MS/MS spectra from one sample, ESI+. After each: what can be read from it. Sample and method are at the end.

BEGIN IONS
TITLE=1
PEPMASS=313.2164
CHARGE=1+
69.070 50 C5H9+
85.065 74 C5H9O+
94.927 56
107.049 99 C7H7O+
133.065 145 C9H9O+
145.102 64 C11H13+
159.117 98 C12H15+
171.117 64 C13H15+
173.131 63
183.118 78
248.901 107
253.195 254 C19H25+ (loss of C2H4O2)
266.909 78
295.205 110 C21H27O+ (loss of H2O)
313.215 999 C21H29O2+ precursor
END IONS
The ion is C21H29O2+. Class: Steroids and steroid derivatives. (p = 1.00). tR 4.1 min.

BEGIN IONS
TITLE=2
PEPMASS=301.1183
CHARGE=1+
124.076 111 C7H10NO+
135.068 76
148.076 999 C9H10NO+
227.118 69 C14H15N2O+ (loss of C2H2O3)
255.113 383 C15H15N2O2+ (loss of CH2O2)
259.145 47
273.159 98
301.119 54 C16H17N2O4+ precursor
END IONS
Ion C16H17N2O4+, likely [M+H]+ of C16H16N2O4; structure open. (p = 0.88). tR 3.5 min.

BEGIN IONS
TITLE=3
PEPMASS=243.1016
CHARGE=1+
105.070 130 C8H9+
107.049 510 C7H7O+ hydroxybenzyl
123.044 836 C7H7O2+
124.047 48
133.065 999 C9H9O+
134.068 65
137.060 37 C8H9O2+
149.060 77 C9H9O2+ (*C1COc2cc(O)ccc2C1)
243.102 100 C15H15O3+ precursor
END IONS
Putatively Equol (C15H14O3, [M+H]+): Oc1ccc(C2COc3cc(O)ccc3C2)cc1. Class: Isoflavonoids. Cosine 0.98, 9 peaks. tR 4.2 min.

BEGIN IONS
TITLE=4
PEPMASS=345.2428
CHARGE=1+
81.070 125 C6H9+
93.070 143 C7H9+
95.086 104 C7H11+
105.070 327 C8H9+
107.086 121 C8H11+
119.086 101 C9H11+
121.102 308 C9H13+
131.086 83 C10H11+
133.102 277 C10H13+
135.117 143 C10H15+
145.101 302 C11H13+
147.117 360 C11H15+
159.117 690 C12H15+
161.133 385 C12H17+
173.134 335
197.133 92 C15H17+
199.148 83 C15H19+
211.148 95 C16H19+
253.194 773 C19H25+ (loss of C3H8O3)
254.201 124
271.206 313 C19H27O+ (loss of C3H6O2)
272.210 82
281.227 266 C21H29+ (loss of CH2O2 + H2O)
296.318 85
299.238 132 C21H31O+ (loss of CH2O2)
309.221 80 C22H29O+ (loss of 2 H2O)
327.231 999 C22H31O2+ (loss of H2O)
345.242 767 C22H33O3+ precursor
END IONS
Level 3: related to the [M+H-H2O]+ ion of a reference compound, CC1(C(=O)O)CCCC2(C)C1CCC13CC(CCC21)C1(CO)OC31, with +C2H4 (+28.0313 Da). 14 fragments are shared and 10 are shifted. Ion formula C22H33O3+. The link is tentative. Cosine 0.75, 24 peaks. tR 4.2 min.

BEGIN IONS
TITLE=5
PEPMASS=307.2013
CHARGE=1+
83.086 50 C6H11+
122.096 344 C8H12N+
126.091 74 C7H12NO+
164.107 104 C10H14NO+
182.118 999 C10H16NO2+
183.121 63
247.181 174 C15H23N2O+ (loss of C2H4O2)
307.202 81 C17H27N2O3+ precursor
END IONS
Ion formula probably C17H27N2O3+. (p = 0.51). tR 4.1 min.

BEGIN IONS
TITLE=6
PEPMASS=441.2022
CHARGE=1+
145.029 174 C9H5O2+
177.055 999 C10H9O3+
178.058 79
265.154 282 C14H21N2O3+
END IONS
Tentative: Diferuloyl putrescine (C24H28N2O6, [M+H]+), COc1cc(C=CC(=O)NCCCCNC(=O)C=Cc2ccc(O)c(OC)c2)ccc1O, or a close isomer. Belongs to Benzenoids > Phenols. tR 3.8 min.

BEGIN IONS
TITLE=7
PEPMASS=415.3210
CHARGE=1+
52.013 54
87.101 62
95.085 117 C7H11+
107.085 118 C8H11+
109.101 122 C8H13+
121.101 104 C9H13+
145.100 76
159.117 161 C12H15+
160.097 72
175.149 77 C13H19+
379.299 295 C27H39O+ (loss of 2 H2O)
397.311 413 C27H41O2+ (loss of H2O)
415.320 999 C27H43O3+ precursor
END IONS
The ion is C27H43O3+. Class: Steroids and steroid derivatives. (p = 1.00). tR 4.0 min.
Ranked candidates for C27H42O3 [M+H]+: CC1CCC2(OC1)OC1CC3C4CC=C5CC(O)CCC5(C)C4CCC3C1(C)C2C 0.09; Pseudodiosgenin, CC1=C(CCC(C)CO)OC2CC3C4CC=C5CC(O)CCC5(C)C4CCC3(C)C12 0.05; something else 0.86

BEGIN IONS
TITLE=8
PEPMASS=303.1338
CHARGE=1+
124.076 243 C7H10NO+
180.102 999 C10H14NO2+
181.107 58
229.134 155 C14H17N2O+ (loss of C2H2O3)
243.114 49 C14H15N2O2+ (loss of C2H4O2)
257.128 736 C15H17N2O2+ (loss of CH2O2)
258.134 91
285.123 303 C16H17N2O3+ (loss of H2O)
303.136 95 C16H19N2O4+ precursor
END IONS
Ion C16H19N2O4+, likely [M+H]+ of C16H18N2O4; structure open. (p = 0.93). tR 3.6 min.
Ranked candidates for C16H18N2O4 [M+H]+: C=CC1=C(C)C(=CC2=C(C)C(CCC(=O)O)C(=O)N2)NC1=O 0.17; something else 0.83

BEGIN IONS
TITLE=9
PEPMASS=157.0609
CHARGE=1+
68.997 44 C3HO2+ (loss of C3H8N2O)
69.034 124 C4H5O+ (loss of C2H4N2O2)
86.060 186 C4H8NO+ (loss of C2HNO2)
97.028 999 C5H5O2+ (loss of CH4N2O)
98.032 41
114.055 284 C5H8NO2+ (loss of HNCO)
129.066 211 C5H9N2O2+ (loss of CO)
132.066 63
157.061 852 C6H9N2O3+ precursor
END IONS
The ion is C6H9N2O3+. Class: Diazines. Possibly formed in the source. (p = 1.00). tR 4.0 min.

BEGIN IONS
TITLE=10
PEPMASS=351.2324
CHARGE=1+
56.983 36
92.920 43
95.086 58 C7H11+
142.077 53
155.086 53 C12H11+
157.102 868 C12H13+
158.105 96
171.117 66 C13H15+
183.117 212 C14H15+
195.117 317 C15H15+
197.133 106 C15H17+
209.133 468 C16H17+
210.136 69
211.148 84 C16H19+
223.149 180 C17H19+
237.165 177 C18H21+
250.172 84
251.179 70 C19H23+
333.218 86
351.233 999 C24H31O2+ precursor
END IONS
The ion is C24H31O2+. (p = 0.96). tR 3.9 min.

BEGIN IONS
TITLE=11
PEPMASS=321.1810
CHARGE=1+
55.055 86 C4H7+
83.086 212 C6H11+
108.081 525 C7H10N+
126.091 413 C7H12NO+
136.076 186 C8H10NO+
150.091 868 C9H12NO+
168.102 999 C9H14NO2+
169.105 53
178.086 618 C10H12NO2+
195.037 30
196.097 244 C10H14NO3+
261.159 35
275.176 253 C16H23N2O2+ (loss of CH2O2)
293.185 51 C16H25N2O3+ (loss of CO)
303.170 303 C17H23N2O3+ (loss of H2O)
321.179 105 C17H25N2O4+ precursor
END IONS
Ion C17H25N2O4+, likely [M+H]+ of C17H24N2O4; structure open. (p = 0.92). tR 3.7 min.

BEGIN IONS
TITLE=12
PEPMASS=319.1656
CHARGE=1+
124.076 31
148.076 883 C9H10NO+
149.080 52
166.086 999 C9H12NO2+
167.090 63
194.081 495 C10H12NO3+
273.160 206 C16H21N2O2+ (loss of CH2O2)
301.155 100 C17H21N2O3+ (loss of H2O)
END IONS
Ion C17H23N2O4+, likely [M+H]+ of C17H22N2O4; structure open. (p = 0.95). tR 3.5 min.

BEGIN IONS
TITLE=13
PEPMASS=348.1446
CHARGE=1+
221.096 46 C16H13O+
225.091 47 C15H13O2+
249.091 118 C17H13O2+ (loss of CH9NO4)
253.085 75 C16H13O3+ (loss of C2H9NO3)
267.101 280 C17H15O3+ (loss of CH7NO3)
295.096 999 C18H15O4+ (loss of 2 H2O + NH3)
296.099 118
313.107 83 C18H17O5+ (loss of H2O + NH3)
END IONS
The ion is C18H22NO6+. (p = 0.99). tR 3.4 min.

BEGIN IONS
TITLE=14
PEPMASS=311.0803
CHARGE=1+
68.050 61
92.049 66 C6H6N+
108.044 398 C6H6NO+
127.050 29 C5H7N2O2+
154.061 35 C6H8N3O2+
155.069 57
156.011 674 C6H6NO2S+
156.077 869 C6H10N3O2+
157.015 31
157.081 34
173.058 33
218.023 128 C6H8N3O4S+ (loss of C6H7N)
230.080 31
245.103 187 C12H13N4O2+ (loss of H2O2S)
311.080 999 C12H15N4O4S+ precursor
END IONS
Sulfadimethoxine, C12H14N4O4S, [M+H]+, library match (level 2). SMILES COc1cc(NS(=O)(=O)c2ccc(N)cc2)nc(OC)n1 The spectrum does not separate it from Sulfadoxine (COc1ncnc(NS(=O)(=O)c2ccc(N)cc2)c1OC). Belongs to Benzenoids > Benzene and substituted derivatives. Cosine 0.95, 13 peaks. tR 3.6 min.

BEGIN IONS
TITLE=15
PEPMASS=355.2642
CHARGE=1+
72.941 37
72.958 30
81.070 73 C6H9+
93.070 50 C7H9+
95.086 39 C7H11+
105.070 65 C8H9+
107.085 52 C8H11+
119.086 48 C9H11+
121.101 45 C9H13+
131.086 57 C10H11+
133.102 42 C10H13+
135.117 50 C10H15+
145.101 60 C11H13+
147.117 55 C11H15+
149.095 35 C10H13O+
159.117 163 C12H15+
161.133 42 C12H17+
185.132 50 C14H17+
199.148 66 C15H19+
213.164 74 C16H21+
227.181 43
355.264 999 C24H35O2+ precursor
END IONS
The ion is C24H35O2+. Class: Steroids and steroid derivatives. (p = 1.00). tR 3.8 min.

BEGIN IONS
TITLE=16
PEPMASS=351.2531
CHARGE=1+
81.070 484 C6H9+
93.070 534 C7H9+
95.086 580 C7H11+
105.070 339 C8H9+
107.086 737 C8H11+
109.101 378 C8H13+
119.086 441 C9H11+
121.101 525 C9H13+
131.085 274 C10H11+
133.101 625 C10H13+
135.117 336 C10H15+
145.101 433 C11H13+
147.117 754 C11H15+
149.133 304 C11H17+
151.112 399 C10H15O+
157.102 229 C12H13+
159.117 553 C12H15+
161.133 271 C12H17+
171.117 331 C13H15+
173.133 305 C13H17+
175.112 334 C12H15O+
185.132 270 C14H17+
255.211 223 C19H27+ (loss of C2H8O4)
279.211 554 C21H27+ (loss of H8O4)
297.221 999 C21H29O+ (loss of 3 H2O)
315.231 893 C21H31O2+ (loss of 2 H2O)
333.243 495 C21H33O3+ (loss of H2O)
351.253 434 C21H35O4+ precursor
END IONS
Ion C21H35O4+, likely [M+H]+ of C21H34O4; structure open. Class: Steroids and steroid derivatives. (p = 0.95). tR 4.0 min.
Ranked candidates for C21H34O4 [M+H]+: 3alpha,20alpha,21-Trihydroxy-5beta-pregnane-11-one, CC12CC(=O)C3C(CCC4CC(O)CCC43C)C1CCC2C(O)CO 0.30; Pregnanetriolone, CC(O)C1(O)CCC2C3CCC4CC(O)CCC4(C)C3C(=O)CC21C 0.07; something else 0.63

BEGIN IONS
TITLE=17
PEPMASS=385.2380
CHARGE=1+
53.053 72
145.114 74
238.102 82
259.133 107 C16H19O3+
261.847 79
273.149 170 C17H21O3+
339.233 121 C23H31O2+ (loss of CH2O2)
349.216 161 C24H29O2+ (loss of 2 H2O)
367.226 494 C24H31O3+ (loss of H2O)
385.237 999 C24H33O4+ precursor
END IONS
The ion is C24H33O4+. Class: Steroids and steroid derivatives. (p = 0.99). tR 3.9 min.

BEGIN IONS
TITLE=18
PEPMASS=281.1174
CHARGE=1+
107.049 58 C7H7O+
133.065 999 C9H9O+
134.068 63
149.060 85 C9H9O2+
245.095 80 C18H13O+ (loss of 2 H2O)
263.107 144 C18H15O2+ (loss of H2O)
281.117 162 C18H17O3+ precursor
END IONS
The ion is C18H17O3+. Class: Furanoid lignans. (p = 0.98). tR 3.6 min.
Ranked candidates for C18H18O4 [M+H-H2O]+: Enterolactone, O=C1OCC(Cc2cccc(O)c2)C1Cc1cccc(O)c1 0.30; something else 0.70

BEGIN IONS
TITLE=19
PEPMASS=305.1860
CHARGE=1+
83.110 38
95.086 74 C7H11+
108.081 54 C7H10N+
124.076 61 C7H10NO+
138.091 182 C8H12NO+
142.922 39
166.086 308 C9H12NO2+
180.102 999 C10H14NO2+
245.165 93 C15H21N2O+ (loss of C2H4O2)
282.970 46
305.186 46 C17H25N2O3+ precursor
END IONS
The ion is C17H25N2O3+. (p = 0.98). tR 3.5 min.

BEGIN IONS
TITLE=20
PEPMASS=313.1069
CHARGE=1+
207.080 37
211.076 80 C14H11O2+
221.096 65 C16H13O+ (loss of C2H4O4)
223.076 37
225.091 392 C15H13O2+ (loss of C3H4O3)
226.095 43
239.106 58 C16H15O2+ (loss of C2H2O3)
249.092 151 C17H13O2+ (loss of CH2O2 + H2O)
253.086 866 C16H13O3+ (loss of C2H4O2)
254.090 88
267.102 371 C17H15O3+ (loss of CH2O2)
271.098 69 C16H15O4+ (loss of C2H2O)
277.086 93 C18H13O3+ (loss of 2 H2O)
295.096 999 C18H15O4+ (loss of H2O)
296.099 118
313.106 838 C18H17O5+ precursor
END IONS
Ion C18H17O5+, likely [M+H]+ of C18H16O5; structure open. (p = 0.90). tR 3.4 min.

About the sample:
Species: Rattus
Mass spectrometer: Q Exactive
Preparation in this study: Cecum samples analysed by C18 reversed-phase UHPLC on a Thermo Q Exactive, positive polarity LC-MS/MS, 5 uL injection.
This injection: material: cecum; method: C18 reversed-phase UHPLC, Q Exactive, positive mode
Study: SEED - Rat Cecum
Accession: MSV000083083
